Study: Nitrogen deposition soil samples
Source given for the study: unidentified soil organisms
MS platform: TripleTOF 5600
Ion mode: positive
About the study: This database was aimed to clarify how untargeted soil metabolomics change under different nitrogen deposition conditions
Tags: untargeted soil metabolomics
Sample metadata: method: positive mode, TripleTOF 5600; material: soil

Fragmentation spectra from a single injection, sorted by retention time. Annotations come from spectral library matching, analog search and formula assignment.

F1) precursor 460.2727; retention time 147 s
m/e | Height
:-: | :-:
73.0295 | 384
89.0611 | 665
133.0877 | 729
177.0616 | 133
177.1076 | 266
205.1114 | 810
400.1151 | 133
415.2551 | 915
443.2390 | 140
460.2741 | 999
Ion formula C19H42NO11+; adduct and structure open. Likely class: Carboxylic acids and derivatives.
Annotated peaks: 73.0295 = C3H5O2+; 205.1114 = C12H15NO2+•; 415.2551 = C18H39O10+; 460.2741 = C19H42NO11+ precursor

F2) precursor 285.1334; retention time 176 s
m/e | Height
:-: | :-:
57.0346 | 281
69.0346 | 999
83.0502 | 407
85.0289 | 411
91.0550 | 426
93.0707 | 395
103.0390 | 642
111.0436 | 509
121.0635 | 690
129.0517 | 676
Ion C14H21O6+, likely [M+H]+ of C14H20O6; structure open.
Ranked candidates for C14H20O6 [M+H]+: Cc1ccc(C2OCC(O)C(C(O)C(O)CO)O2)cc1 0.11; Cc1ccc(C2OC(CO)C(O)C(C(O)CO)O2)cc1 0.09; OCC(O)C1OCc2ccccc2COC1C(O)CO 0.06; other 0.74
Annotated peaks: 57.0346 = C3H5O+; 69.0346 = C4H5O+; 83.0502 = C5H7O+; 85.0289 = C4H5O2+; 91.0550 = C7H7+; 93.0707 = C7H9+; 103.0390 = C4H7O3+; 111.0436 = C6H7O2+

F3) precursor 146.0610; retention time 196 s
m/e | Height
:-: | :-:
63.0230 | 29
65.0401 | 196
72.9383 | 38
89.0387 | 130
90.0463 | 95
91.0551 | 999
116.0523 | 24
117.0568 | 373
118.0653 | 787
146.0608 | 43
Ion formula C9H8NO+; adduct and structure open.
Annotated peaks: 89.0387 = C7H5+; 91.0551 = C7H7+; 117.0568 = C8H7N+•; 118.0653 = C8H8N+; 146.0608 = C9H8NO+ precursor

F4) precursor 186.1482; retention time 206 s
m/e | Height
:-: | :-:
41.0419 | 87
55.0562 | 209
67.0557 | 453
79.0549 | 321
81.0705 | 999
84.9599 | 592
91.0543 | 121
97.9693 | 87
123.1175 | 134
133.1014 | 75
Ion formula C10H20NO2+; adduct and structure open.
Annotated peaks: 79.0549 = C6H7+; 81.0705 = C6H9+; 91.0543 = C7H7+; 123.1175 = C9H15+; 133.1014 = C10H13+

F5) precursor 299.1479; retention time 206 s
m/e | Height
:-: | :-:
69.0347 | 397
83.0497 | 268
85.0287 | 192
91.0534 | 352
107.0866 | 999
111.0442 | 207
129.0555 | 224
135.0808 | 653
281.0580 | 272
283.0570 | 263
Ion C15H23O6+, likely [M+H]+ of C15H22O6; structure open.
Ranked candidates for C15H22O6 [M+H]+: Cc1ccc(C2OC(CO)C(O)C(C(O)CO)O2)cc1C 0.18; Cc1ccc(C2OCC(O)C(C(O)C(O)CO)O2)cc1C 0.04; other 0.78
Annotated peaks: 83.0497 = C5H7O+; 85.0287 = C4H5O2+; 91.0534 = C7H7+; 107.0866 = C8H11+; 111.0442 = C6H7O2+; 129.0555 = C6H9O3+; 135.0808 = C9H11O+

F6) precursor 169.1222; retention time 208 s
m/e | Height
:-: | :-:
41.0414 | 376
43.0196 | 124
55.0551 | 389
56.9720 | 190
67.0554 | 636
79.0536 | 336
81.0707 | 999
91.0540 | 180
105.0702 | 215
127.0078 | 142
Ion formula C10H17O2+; adduct and structure open.
Annotated peaks: 55.0551 = C4H7+; 67.0554 = C5H7+; 79.0536 = C6H7+; 81.0707 = C6H9+; 91.0540 = C7H7+; 105.0702 = C8H9+

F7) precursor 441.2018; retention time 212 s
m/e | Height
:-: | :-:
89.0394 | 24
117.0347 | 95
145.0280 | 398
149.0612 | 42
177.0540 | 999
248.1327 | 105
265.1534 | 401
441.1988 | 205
[M+H]+ of C24H28N2O6. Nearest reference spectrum Diferuloyl putrescine, COc1cc(C=CC(=O)NCCCCNC(=O)C=Cc2ccc(O)c(OC)c2)ccc1O; the fit is partial, so an isomer is as likely. Compound class: Benzenoids > Phenols.
Annotated peaks: 117.0347 = C8H5O+; 145.0280 = C9H5O2+; 177.0540 = C10H9O3+; 265.1534 = C14H21N2O3+; 441.1988 = C24H29N2O6+ precursor

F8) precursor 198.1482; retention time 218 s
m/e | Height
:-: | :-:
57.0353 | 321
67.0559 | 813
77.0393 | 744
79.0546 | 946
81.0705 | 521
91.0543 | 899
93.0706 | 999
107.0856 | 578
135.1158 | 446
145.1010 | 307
Ion formula C11H20NO2+; adduct and structure open.
Annotated peaks: 77.0393 = C6H5+; 79.0546 = C6H7+; 81.0705 = C6H9+; 91.0543 = C7H7+; 93.0706 = C7H9+; 107.0856 = C8H11+; 145.1010 = C11H13+

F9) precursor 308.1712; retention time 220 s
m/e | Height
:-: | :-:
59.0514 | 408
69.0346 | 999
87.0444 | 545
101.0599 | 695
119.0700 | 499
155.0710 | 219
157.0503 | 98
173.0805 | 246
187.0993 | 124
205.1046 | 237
Ion C13H26NO7+, likely [M+NH4]+ of C13H22O7; structure open. Likely class: Carboxylic acids and derivatives.
Ranked candidates for C13H22O7 [M+NH4]+: COC(=O)CC(C)OC(=O)CC(C)OC(=O)CC(C)O 0.46; other 0.54
Annotated peaks: 69.0346 = C4H5O+; 87.0444 = C4H7O2+; 101.0599 = C5H9O2+; 119.0700 = C5H11O3+; 155.0710 = C8H11O3+; 157.0503 = C7H9O4+; 173.0805 = C8H13O4+; 187.0993 = C12H13NO+•

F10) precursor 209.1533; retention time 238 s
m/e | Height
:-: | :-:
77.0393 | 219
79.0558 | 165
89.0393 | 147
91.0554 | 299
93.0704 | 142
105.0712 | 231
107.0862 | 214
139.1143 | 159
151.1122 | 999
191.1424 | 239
Ion C13H21O2+, likely [M+H]+ of C13H20O2; structure open.
Annotated peaks: 77.0393 = C6H5+; 89.0393 = C7H5+; 91.0554 = C7H7+; 93.0704 = C7H9+; 107.0862 = C8H11+; 151.1122 = C10H15O+; 191.1424 = C13H19O+

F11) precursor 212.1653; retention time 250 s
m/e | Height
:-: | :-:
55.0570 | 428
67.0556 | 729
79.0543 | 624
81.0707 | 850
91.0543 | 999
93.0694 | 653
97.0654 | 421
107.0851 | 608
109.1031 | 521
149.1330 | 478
Ion formula C12H22NO2+; adduct and structure open.
Annotated peaks: 79.0543 = C6H7+; 81.0707 = C6H9+; 91.0543 = C7H7+; 93.0694 = C7H9+; 97.0654 = C6H9O+; 107.0851 = C8H11+; 149.1330 = C11H17+

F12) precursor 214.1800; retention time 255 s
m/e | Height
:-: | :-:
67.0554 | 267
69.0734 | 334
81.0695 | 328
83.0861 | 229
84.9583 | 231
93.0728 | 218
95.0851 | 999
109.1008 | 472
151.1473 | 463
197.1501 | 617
Ion formula C12H24NO2+; adduct and structure open.
Annotated peaks: 67.0554 = C5H7+; 81.0695 = C6H9+; 83.0861 = C6H11+; 95.0851 = C7H11+; 109.1008 = C8H13+; 151.1473 = C11H19+

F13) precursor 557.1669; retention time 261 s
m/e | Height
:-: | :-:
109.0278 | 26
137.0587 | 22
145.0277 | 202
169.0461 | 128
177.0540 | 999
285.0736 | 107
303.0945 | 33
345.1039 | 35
Ion formula C28H29O12+; adduct and structure open. Likely class: Cinnamic acids and derivatives.
Annotated peaks: 145.0277 = C9H5O2+; 177.0540 = C10H9O3+

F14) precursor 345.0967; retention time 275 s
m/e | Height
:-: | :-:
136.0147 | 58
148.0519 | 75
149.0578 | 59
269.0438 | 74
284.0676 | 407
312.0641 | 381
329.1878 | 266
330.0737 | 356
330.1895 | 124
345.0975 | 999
Ion C18H17O7+, likely [M+H]+ of C18H16O7; structure open.
Ranked candidates for C18H16O7 [M+H]+: Cirsilineol, COc1cc(-c2cc(=O)c3c(O)c(OC)c(OC)cc3o2)ccc1O 0.50; Eupatorin, COc1ccc(-c2cc(=O)c3c(O)c(OC)c(OC)cc3o2)cc1O 0.31; other 0.19
Annotated peaks: 136.0147 = C7H4O3+•; 148.0519 = C9H8O2+•; 269.0438 = C15H9O5+; 284.0676 = C16H12O5+•; 312.0641 = C17H12O6+•; 330.0737 = C17H14O7+•; 345.0975 = C18H17O7+ precursor

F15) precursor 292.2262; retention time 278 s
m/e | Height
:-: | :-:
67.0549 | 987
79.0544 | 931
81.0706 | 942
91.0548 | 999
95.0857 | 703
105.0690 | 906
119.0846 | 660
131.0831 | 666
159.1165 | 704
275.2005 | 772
Ion C18H30NO2+, likely [M+H]+ of C18H29NO2; structure open.
Annotated peaks: 67.0549 = C5H7+; 79.0544 = C6H7+; 81.0706 = C6H9+; 91.0548 = C7H7+; 95.0857 = C7H11+; 105.0690 = C8H9+; 119.0846 = C9H11+; 159.1165 = C12H15+; 275.2005 = C18H27O2+

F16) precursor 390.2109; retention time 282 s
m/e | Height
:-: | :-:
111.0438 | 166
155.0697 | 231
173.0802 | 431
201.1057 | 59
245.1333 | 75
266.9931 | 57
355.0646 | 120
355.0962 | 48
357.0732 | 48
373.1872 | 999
Ion C18H32NO8+, likely [M+NH4]+ of C18H28O8; structure open.
Ranked candidates for C18H28O8 [M+NH4]+: O=C1CCCCC(=O)OCCOC(=O)CCCCC(=O)OCCCCO1 (in silico) 0.11; other 0.89
Annotated peaks: 111.0438 = C6H7O2+; 155.0697 = C8H11O3+; 173.0802 = C8H13O4+; 373.1872 = C18H29O8+

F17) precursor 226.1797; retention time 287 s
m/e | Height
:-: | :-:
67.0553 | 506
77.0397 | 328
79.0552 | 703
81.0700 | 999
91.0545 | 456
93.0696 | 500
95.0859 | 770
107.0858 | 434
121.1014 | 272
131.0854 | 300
Ion formula C13H24NO2+; adduct and structure open.
Annotated peaks: 67.0553 = C5H7+; 77.0397 = C6H5+; 79.0552 = C6H7+; 81.0700 = C6H9+; 91.0545 = C7H7+; 93.0696 = C7H9+; 95.0859 = C7H11+; 107.0858 = C8H11+; 121.1014 = C9H13+; 131.0854 = C10H11+

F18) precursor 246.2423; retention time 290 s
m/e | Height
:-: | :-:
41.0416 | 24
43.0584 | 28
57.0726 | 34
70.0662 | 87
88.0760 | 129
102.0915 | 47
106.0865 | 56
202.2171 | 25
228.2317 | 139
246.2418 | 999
Ion formula C14H32NO2+; adduct and structure open.
Annotated peaks: 202.2171 = C12H28NO+; 228.2317 = C14H30NO+; 246.2418 = C14H32NO2+ precursor

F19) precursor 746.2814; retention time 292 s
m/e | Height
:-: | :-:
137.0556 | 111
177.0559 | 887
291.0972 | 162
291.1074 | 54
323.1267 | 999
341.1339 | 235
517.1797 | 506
Ion formula C40H44NO13+; adduct and structure open.
Annotated peaks: 177.0559 = C10H9O3+; 291.0972 = C11H17NO8+•; 291.1074 = C12H19O8+; 323.1267 = C20H19O4+; 341.1339 = C27H17+; 517.1797 = C22H31NO13+•

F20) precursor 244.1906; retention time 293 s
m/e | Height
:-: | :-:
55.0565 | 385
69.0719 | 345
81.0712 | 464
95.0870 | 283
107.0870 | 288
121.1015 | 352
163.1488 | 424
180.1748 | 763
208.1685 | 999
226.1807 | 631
Ion C13H26NO3+, likely [M+H]+ of C13H25NO3; structure open.
Ranked candidates for C13H25NO3 [M+H]+: 13-amino-13-oxotridecanoic acid, NC(=O)CCCCCCCCCCCC(=O)O (in silico) 0.21; other 0.79
Annotated peaks: 121.1015 = C9H13+; 163.1488 = C12H19+; 180.1748 = C12H22N+; 208.1685 = C13H22NO+; 226.1807 = C13H24NO2+

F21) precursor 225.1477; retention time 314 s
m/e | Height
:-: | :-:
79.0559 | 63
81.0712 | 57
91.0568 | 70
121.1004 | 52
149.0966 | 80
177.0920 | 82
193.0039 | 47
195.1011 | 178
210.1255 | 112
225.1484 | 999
Ion C13H21O3+, likely [M+H]+ of C13H20O3; structure open. Likely class: Pyrans.
Annotated peaks: 121.1004 = C9H13+; 149.0966 = C10H13O+; 177.0920 = C11H13O2+; 195.1011 = C11H15O3+; 210.1255 = C12H18O3+•; 225.1484 = C13H21O3+ precursor

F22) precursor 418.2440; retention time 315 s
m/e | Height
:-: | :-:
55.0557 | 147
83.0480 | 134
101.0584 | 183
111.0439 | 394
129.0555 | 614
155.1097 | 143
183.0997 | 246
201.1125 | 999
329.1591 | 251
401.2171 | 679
Ion formula C20H36NO8+; adduct and structure open.
Annotated peaks: 111.0439 = C6H7O2+; 129.0555 = C6H9O3+; 201.1125 = C10H17O4+; 329.1591 = C16H25O7+; 401.2171 = C20H33O8+

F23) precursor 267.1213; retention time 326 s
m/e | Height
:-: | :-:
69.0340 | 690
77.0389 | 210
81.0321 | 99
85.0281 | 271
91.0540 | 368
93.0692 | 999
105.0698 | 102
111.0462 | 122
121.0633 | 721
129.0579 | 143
Ion formula C14H19O5+; adduct and structure open.
Ranked candidates for C14H20O6 [M+H-H2O]+: Cc1ccc(C2OC(CO)C(O)C(C(O)CO)O2)cc1 0.06; Cc1ccc(C2OCC(O)C(C(O)C(O)CO)O2)cc1 0.06; other 0.88
Annotated peaks: 69.0340 = C4H5O+; 77.0389 = C6H5+; 85.0281 = C4H5O2+; 91.0540 = C7H7+; 93.0692 = C7H9+; 105.0698 = C8H9+

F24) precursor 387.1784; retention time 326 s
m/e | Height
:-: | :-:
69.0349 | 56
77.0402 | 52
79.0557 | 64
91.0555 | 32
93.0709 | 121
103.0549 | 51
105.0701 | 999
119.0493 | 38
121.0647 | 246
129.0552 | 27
Ion C22H27O6+, likely [M+H]+ of C22H26O6; structure open.
Ranked candidates for C22H26O6 [M+H]+: Cc1ccc(C2OC3COC(c4ccc(C)cc4)OC3C(C(O)CO)O2)cc1 0.51; Cc1ccc(C2OCC(C3OC(c4ccc(C)cc4)OC3C(O)CO)O2)cc1 0.05; Cc1ccc(C2OCC(C(O)C(O)C3COC(c4ccc(C)cc4)O3)O2)cc1 0.04; other 0.40
Annotated peaks: 93.0709 = C7H9+; 103.0549 = C8H7+; 105.0701 = C8H9+; 121.0647 = C8H9O+

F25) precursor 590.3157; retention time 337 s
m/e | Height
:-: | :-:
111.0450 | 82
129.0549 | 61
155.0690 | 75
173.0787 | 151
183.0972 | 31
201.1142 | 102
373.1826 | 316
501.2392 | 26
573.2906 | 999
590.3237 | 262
Ion C28H48NO12+, likely [M+NH4]+ of C28H44O12; structure open.
Ranked candidates for C28H44O12 [M+NH4]+: O=C1CCCCC(=O)OCCCCOC(=O)CCC(=O)OCCCCOC(=O)CCCCC(=O)OCCCCO1 (in silico) 0.11; other 0.89
Annotated peaks: 111.0450 = C6H7O2+; 129.0549 = C6H9O3+; 201.1142 = C13H15NO+•; 573.2906 = C28H45O12+; 590.3237 = C28H48NO12+ precursor

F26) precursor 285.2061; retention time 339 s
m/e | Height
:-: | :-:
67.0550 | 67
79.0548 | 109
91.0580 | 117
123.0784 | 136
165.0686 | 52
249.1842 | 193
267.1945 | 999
Ion C16H29O4+, likely [M+H]+ of C16H28O4; structure open.
Ranked candidates for C16H28O4 [M+H]+: Koninginin A, CCCCCCC1OC23OC1CCC2C(O)CCC3O 0.36; other 0.64
Annotated peaks: 67.0550 = C5H7+; 79.0548 = C6H7+; 249.1842 = C16H25O2+; 267.1945 = C16H27O3+

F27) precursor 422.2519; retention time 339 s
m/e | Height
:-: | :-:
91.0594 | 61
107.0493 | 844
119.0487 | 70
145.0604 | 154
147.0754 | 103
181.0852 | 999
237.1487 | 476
Ion C23H36NO6+, likely [M+NH4]+ of C23H32O6; structure open.
Annotated peaks: 107.0493 = C7H7O+; 119.0487 = C8H7O+; 181.0852 = C10H13O3+; 237.1487 = C14H21O3+

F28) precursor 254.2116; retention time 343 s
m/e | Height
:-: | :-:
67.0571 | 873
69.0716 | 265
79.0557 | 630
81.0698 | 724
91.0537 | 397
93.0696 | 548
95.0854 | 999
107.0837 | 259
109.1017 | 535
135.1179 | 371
Ion formula C15H28NO2+; adduct and structure open.
Annotated peaks: 81.0698 = C6H9+; 91.0537 = C7H7+; 93.0696 = C7H9+; 95.0854 = C7H11+; 109.1017 = C8H13+; 135.1179 = C10H15+

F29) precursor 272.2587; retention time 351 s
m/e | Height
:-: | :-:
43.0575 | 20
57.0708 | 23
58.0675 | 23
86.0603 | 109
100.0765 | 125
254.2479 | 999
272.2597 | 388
Ion formula C16H34NO2+; adduct and structure open. May be an in-source fragment.
Annotated peaks: 86.0603 = C4H8NO+; 100.0765 = C5H10NO+; 254.2479 = C16H32NO+; 272.2597 = C16H34NO2+ precursor

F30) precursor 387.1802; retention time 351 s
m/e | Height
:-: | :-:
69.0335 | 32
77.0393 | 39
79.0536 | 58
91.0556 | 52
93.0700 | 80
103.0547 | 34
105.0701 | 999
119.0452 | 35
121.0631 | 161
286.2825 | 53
Ion C22H27O6+, likely [M+H]+ of C22H26O6; structure open.
Ranked candidates for C22H26O6 [M+H]+: Cc1ccc(C2OC3COC(c4ccc(C)cc4)OC3C(C(O)CO)O2)cc1 0.51; Cc1ccc(C2OCC(C3OC(c4ccc(C)cc4)OC3C(O)CO)O2)cc1 0.05; Cc1ccc(C2OCC(C(O)C(O)C3COC(c4ccc(C)cc4)O3)O2)cc1 0.04; other 0.40
Annotated peaks: 79.0536 = C6H7+; 93.0700 = C7H9+; 105.0701 = C8H9+

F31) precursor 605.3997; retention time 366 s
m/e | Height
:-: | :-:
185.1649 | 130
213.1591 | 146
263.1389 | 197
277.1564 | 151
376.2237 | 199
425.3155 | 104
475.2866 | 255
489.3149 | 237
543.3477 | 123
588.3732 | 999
Ion C31H53N6O6+, likely [M+NH4]+ of C31H49N5O6; structure open. Likely class: Carboxylic acids and derivatives.
Annotated peaks: 185.1649 = C10H21N2O+; 213.1591 = C11H21N2O2+; 263.1389 = C14H19N2O3+; 277.1564 = C15H21N2O3+; 376.2237 = C20H30N3O4+; 475.2866 = C29H37N3O3+•; 588.3732 = C31H50N5O6+

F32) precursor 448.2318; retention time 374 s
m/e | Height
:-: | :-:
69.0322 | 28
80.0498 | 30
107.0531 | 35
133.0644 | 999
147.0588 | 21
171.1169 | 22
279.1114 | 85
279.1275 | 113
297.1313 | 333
Ion C24H34NO7+, likely [M+NH4]+ of C24H30O7; structure open.
Annotated peaks: 133.0644 = C9H9O+

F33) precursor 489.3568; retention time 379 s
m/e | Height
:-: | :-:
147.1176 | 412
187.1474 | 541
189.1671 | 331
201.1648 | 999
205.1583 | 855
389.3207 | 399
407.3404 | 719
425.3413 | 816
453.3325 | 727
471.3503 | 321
Ion formula C30H49O5+; adduct and structure open. Likely class: Prenol lipids.
Annotated peaks: 147.1176 = C11H15+; 187.1474 = C14H19+; 201.1648 = C15H21+; 205.1583 = C14H21O+; 389.3207 = C29H41+; 425.3413 = C29H45O2+; 471.3503 = C30H47O4+

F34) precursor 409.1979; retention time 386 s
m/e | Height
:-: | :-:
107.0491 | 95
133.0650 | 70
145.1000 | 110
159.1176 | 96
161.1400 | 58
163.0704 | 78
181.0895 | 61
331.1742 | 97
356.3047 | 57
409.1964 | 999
Ion formula C23H30NaO5+; adduct and structure open. This ion alone may not settle the call.
Annotated peaks: 107.0491 = C7H7O+; 133.0650 = C9H9O+; 159.1176 = C12H15+; 409.1964 = C23H30NaO5+ precursor

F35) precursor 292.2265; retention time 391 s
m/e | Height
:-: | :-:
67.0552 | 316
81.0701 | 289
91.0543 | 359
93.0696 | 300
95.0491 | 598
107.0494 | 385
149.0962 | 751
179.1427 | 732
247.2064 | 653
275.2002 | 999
Ion formula probably C18H30NO2+.
Annotated peaks: 67.0552 = C5H7+; 81.0701 = C6H9+; 91.0543 = C7H7+; 93.0696 = C7H9+; 95.0491 = C6H7O+; 107.0494 = C7H7O+; 149.0962 = C10H13O+; 179.1427 = C12H19O+; 247.2064 = C17H27O+; 275.2002 = C18H27O2+

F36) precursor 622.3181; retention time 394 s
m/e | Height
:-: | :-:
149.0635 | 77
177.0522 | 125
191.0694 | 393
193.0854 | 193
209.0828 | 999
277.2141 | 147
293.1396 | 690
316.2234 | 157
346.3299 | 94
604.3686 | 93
Ion formula C32H48NO11+; adduct and structure open.
Annotated peaks: 191.0694 = C11H11O3+; 193.0854 = C11H13O3+; 209.0828 = C14H11NO+•; 293.1396 = C16H21O5+

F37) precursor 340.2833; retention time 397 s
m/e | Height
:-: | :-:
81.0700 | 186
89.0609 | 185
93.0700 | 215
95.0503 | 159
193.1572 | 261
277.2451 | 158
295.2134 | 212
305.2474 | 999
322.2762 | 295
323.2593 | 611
Ion formula C20H38NO3+; adduct and structure open.
Annotated peaks: 81.0700 = C6H9+; 93.0700 = C7H9+; 95.0503 = C6H7O+; 305.2474 = C20H33O2+; 322.2762 = C20H36NO2+; 323.2593 = C20H35O3+

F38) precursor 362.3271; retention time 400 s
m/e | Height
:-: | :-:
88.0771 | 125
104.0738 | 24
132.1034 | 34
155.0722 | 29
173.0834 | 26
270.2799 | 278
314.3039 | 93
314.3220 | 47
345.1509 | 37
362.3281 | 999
Ion formula C20H44NO4+; adduct and structure open. Likely class: Organonitrogen compounds.
Ranked candidates for C20H43NO4 [M+H]+: 3-[2,3-dihydroxypropyl(tetradecyl)amino]propane-1,2-diol, CCCCCCCCCCCCCCN(CC(O)CO)CC(O)CO 0.23; other 0.77
Annotated peaks: 270.2799 = C17H36NO+; 314.3039 = C19H40NO2+; 362.3281 = C20H44NO4+ precursor
